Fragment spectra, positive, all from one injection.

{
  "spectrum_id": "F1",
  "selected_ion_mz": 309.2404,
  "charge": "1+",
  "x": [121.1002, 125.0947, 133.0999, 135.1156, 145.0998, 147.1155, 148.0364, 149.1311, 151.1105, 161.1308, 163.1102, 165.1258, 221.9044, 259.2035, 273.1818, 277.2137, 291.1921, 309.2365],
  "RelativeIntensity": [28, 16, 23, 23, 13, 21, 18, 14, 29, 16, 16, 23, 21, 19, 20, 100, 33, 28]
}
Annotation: Composition C19H33O3+; not identified further. Likely class: Fatty Acyls. Estimated probability 1.00. RT 8.0 min.
Annotated peaks: m/z 121.1002 C9H13+; m/z 125.0947 C8H13O+; m/z 133.0999 C10H13+; m/z 135.1156 C10H15+; m/z 145.0998 C11H13+; m/z 147.1155 C11H15+; m/z 149.1311 C11H17+; m/z 151.1105 C10H15O+; m/z 161.1308 C12H17+; m/z 163.1102 C11H15O+; m/z 165.1258 C11H17O+; m/z 259.2035 C18H27O+ (CH6O2 lost); m/z 277.2137 C18H29O2+ (CH4O lost); m/z 309.2365 C19H33O3+ (precursor)

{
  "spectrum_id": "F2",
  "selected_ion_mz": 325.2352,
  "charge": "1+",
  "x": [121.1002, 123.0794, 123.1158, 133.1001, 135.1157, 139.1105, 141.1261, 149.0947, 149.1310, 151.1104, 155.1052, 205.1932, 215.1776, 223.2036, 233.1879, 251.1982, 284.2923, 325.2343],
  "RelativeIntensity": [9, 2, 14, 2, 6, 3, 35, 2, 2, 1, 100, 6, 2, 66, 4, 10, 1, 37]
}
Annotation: Ion formula probably C19H33O4+. Estimated probability 0.79. RT 8.0 min.
Annotated peaks: m/z 121.1002 C9H13+; m/z 123.1158 C9H15+; m/z 135.1157 C10H15+; m/z 141.1261 C9H17O+; m/z 155.1052 C9H15O2+; m/z 205.1932 C15H25+; m/z 223.2036 C15H27O+; m/z 233.1879 C16H25O+ (C3H8O3 lost); m/z 251.1982 C16H27O2+ (C3H6O2 lost); m/z 325.2343 C19H33O4+ (precursor)

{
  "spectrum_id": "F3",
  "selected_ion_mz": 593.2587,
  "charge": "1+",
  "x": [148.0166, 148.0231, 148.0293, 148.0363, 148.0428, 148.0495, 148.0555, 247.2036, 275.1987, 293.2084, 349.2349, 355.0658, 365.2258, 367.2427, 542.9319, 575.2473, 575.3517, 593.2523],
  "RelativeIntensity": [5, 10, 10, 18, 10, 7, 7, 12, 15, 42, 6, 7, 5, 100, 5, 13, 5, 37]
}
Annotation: C30H35F2N8OS+ fits the precursor and fragments; [M+H]+ of C30H34F2N8OS. Structure not assigned. RT 8.0 min.
Annotated peaks: m/z 148.0495 C7H6N3O+; m/z 148.0555 C6H8F2NO+; m/z 247.2036 C17H27O+; m/z 275.1987 C11H27N6S+; m/z 349.2349 C22H29N4+; m/z 575.2473 C30H33F2N8S+ (H2O lost); m/z 593.2523 C30H35F2N8OS+ (precursor)

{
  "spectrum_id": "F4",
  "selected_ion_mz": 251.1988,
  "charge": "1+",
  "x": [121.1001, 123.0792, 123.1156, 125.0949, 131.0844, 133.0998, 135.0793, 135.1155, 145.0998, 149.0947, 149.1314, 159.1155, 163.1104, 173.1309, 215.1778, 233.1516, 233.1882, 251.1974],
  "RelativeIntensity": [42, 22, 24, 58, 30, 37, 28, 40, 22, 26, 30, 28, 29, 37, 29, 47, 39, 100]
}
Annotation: Composition C16H27O2+; not identified further. Estimated probability 1.00. RT 8.1 min.
Annotated peaks: m/z 121.1001 C9H13+; m/z 123.0792 C8H11O+; m/z 123.1156 C9H15+; m/z 125.0949 C8H13O+; m/z 131.0844 C10H11+; m/z 133.0998 C10H13+; m/z 135.0793 C9H11O+; m/z 135.1155 C10H15+; m/z 149.0947 C10H13O+; m/z 149.1314 C11H17+; m/z 163.1104 C11H15O+ (C5H12O lost); m/z 173.1309 C13H17+ (C3H10O2 lost); m/z 215.1778 C16H23+ (2 H2O lost); m/z 233.1882 C16H25O+ (H2O lost); m/z 251.1974 C16H27O2+ (precursor)

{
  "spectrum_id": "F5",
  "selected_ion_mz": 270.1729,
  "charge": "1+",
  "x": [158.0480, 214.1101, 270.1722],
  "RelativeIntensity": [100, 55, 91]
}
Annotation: Likely formula C12H23N5S ([M+H]+, ion C12H24N5S+). Likely class: Triazines. Estimated probability 0.99. RT 8.2 min.
Possible structures for C12H23N5S [M+H]+ (probability): CSc1nc(NC(C)(C)C)nc(NC(C)(C)C)n1: 0.45; not listed: 0.55
Annotated peaks: m/z 214.1101 C8H16N5S+ (C4H8 lost); m/z 270.1722 C12H24N5S+ (precursor)

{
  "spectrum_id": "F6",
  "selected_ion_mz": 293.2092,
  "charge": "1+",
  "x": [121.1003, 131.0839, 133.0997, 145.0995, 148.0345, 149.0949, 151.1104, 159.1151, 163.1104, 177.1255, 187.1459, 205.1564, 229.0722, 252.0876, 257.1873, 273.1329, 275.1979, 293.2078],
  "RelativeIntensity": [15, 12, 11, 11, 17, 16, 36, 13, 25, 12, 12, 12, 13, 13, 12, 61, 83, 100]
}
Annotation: Composition C18H29O3+; not identified further. Estimated probability 1.00. RT 8.3 min.
Annotated peaks: m/z 121.1003 C9H13+; m/z 131.0839 C10H11+; m/z 133.0997 C10H13+; m/z 145.0995 C11H13+; m/z 149.0949 C10H13O+; m/z 151.1104 C10H15O+; m/z 159.1151 C12H15+; m/z 163.1104 C11H15O+; m/z 177.1255 C12H17O+; m/z 187.1459 C14H19+; m/z 205.1564 C14H21O+ (C4H8O2 lost); m/z 257.1873 C18H25O+ (2 H2O lost); m/z 275.1979 C18H27O2+ (H2O lost); m/z 293.2078 C18H29O3+ (precursor)

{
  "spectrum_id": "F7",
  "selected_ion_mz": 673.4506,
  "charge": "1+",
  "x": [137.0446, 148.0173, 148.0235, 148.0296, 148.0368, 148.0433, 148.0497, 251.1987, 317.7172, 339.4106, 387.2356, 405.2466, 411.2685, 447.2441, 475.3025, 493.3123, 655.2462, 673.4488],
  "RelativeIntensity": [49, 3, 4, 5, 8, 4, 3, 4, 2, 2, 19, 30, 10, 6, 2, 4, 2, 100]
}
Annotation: Unknown. RT 8.3 min.

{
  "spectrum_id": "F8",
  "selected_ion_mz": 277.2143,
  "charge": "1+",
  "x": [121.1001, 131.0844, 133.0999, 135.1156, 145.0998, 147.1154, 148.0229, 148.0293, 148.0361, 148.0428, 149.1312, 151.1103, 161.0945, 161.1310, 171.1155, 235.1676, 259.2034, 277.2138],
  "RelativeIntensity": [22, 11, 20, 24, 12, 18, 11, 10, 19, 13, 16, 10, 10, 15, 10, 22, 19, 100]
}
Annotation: Composition C18H29O2+; not identified further. Estimated probability 1.00. RT 8.4 min.
Annotated peaks: m/z 121.1001 C9H13+; m/z 131.0844 C10H11+; m/z 133.0999 C10H13+; m/z 135.1156 C10H15+; m/z 145.0998 C11H13+; m/z 147.1154 C11H15+; m/z 149.1312 C11H17+; m/z 151.1103 C10H15O+; m/z 161.0945 C11H13O+; m/z 161.1310 C12H17+; m/z 235.1676 C15H23O2+ (C3H6 lost); m/z 259.2034 C18H27O+ (H2O lost); m/z 277.2138 C18H29O2+ (precursor)

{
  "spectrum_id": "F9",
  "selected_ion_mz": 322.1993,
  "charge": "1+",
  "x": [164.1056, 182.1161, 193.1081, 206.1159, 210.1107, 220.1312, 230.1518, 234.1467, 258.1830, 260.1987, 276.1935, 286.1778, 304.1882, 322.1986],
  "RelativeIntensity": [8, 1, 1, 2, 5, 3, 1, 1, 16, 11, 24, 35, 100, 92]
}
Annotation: Composition C18H28NO4+; not identified further. Estimated probability 1.00. RT 8.4 min.
Annotated peaks: m/z 164.1056 C10H14NO+; m/z 210.1107 C11H16NO3+; m/z 258.1830 C17H24NO+ (CH2O2 + H2O lost); m/z 260.1987 C17H26NO+ (CH2O3 lost); m/z 276.1935 C17H26NO2+ (CH2O2 lost); m/z 286.1778 C18H24NO2+ (2 H2O lost); m/z 304.1882 C18H26NO3+ (H2O lost); m/z 322.1986 C18H28NO4+ (precursor)

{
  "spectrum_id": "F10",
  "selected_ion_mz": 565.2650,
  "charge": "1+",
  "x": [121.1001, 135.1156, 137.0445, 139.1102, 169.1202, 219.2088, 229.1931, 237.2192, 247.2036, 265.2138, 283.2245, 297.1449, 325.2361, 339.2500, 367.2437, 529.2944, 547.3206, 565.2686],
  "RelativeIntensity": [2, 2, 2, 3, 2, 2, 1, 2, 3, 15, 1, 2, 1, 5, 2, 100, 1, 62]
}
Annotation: No confident match or formula. RT 8.4 min.

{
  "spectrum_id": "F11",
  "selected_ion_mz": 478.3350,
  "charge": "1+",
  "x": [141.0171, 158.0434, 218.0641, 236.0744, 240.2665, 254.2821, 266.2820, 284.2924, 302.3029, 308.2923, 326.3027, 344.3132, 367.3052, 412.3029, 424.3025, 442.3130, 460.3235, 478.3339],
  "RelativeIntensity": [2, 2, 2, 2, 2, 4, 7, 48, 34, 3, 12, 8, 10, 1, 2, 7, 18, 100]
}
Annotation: Likely formula C24H47NO8 ([M+H]+, ion C24H48NO8+). Estimated probability 0.95. RT 8.5 min.
Annotated peaks: m/z 141.0171 C6H5O4+; m/z 158.0434 C6H8NO4+; m/z 240.2665 C16H34N+; m/z 254.2821 C17H36N+; m/z 266.2820 C18H36N+; m/z 284.2924 C18H38NO+; m/z 302.3029 C18H40NO2+; m/z 308.2923 C20H38NO+; m/z 326.3027 C20H40NO2+; m/z 344.3132 C20H42NO3+; m/z 424.3025 C24H42NO5+ (3 H2O lost); m/z 442.3130 C24H44NO6+ (2 H2O lost); m/z 460.3235 C24H46NO7+ (H2O lost); m/z 478.3339 C24H48NO8+ (precursor)

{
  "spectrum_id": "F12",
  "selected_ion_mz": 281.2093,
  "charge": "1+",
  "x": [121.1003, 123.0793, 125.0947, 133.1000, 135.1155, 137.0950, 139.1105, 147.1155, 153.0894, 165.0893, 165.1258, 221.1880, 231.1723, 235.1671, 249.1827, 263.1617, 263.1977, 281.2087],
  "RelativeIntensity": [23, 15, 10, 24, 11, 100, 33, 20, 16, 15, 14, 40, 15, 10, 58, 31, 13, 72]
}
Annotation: Composition C17H29O3+; not identified further. Estimated probability 1.00. RT 8.5 min.
Annotated peaks: m/z 121.1003 C9H13+; m/z 123.0793 C8H11O+; m/z 125.0947 C8H13O+; m/z 133.1000 C10H13+; m/z 135.1155 C10H15+; m/z 137.0950 C9H13O+; m/z 139.1105 C9H15O+; m/z 147.1155 C11H15+; m/z 153.0894 C9H13O2+; m/z 165.0893 C10H13O2+; m/z 165.1258 C11H17O+; m/z 221.1880 C15H25O+ (C2H4O2 lost); m/z 231.1723 C16H23O+ (CH6O2 lost); m/z 235.1671 C15H23O2+ (C2H6O lost); m/z 249.1827 C16H25O2+ (CH4O lost); m/z 263.1977 C17H27O2+ (H2O lost); m/z 281.2087 C17H29O3+ (precursor)

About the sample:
Listed for the study as a whole: Synechococcus, environmental samples
Mass spectrometer: Orbitrap Fusion
Preparation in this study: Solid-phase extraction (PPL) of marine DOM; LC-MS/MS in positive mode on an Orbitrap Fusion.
Run details: method: positive mode MS2, Orbitrap Fusion; material: algal extract
Data set: DOM Interlab-LCMS 2021 - lab20
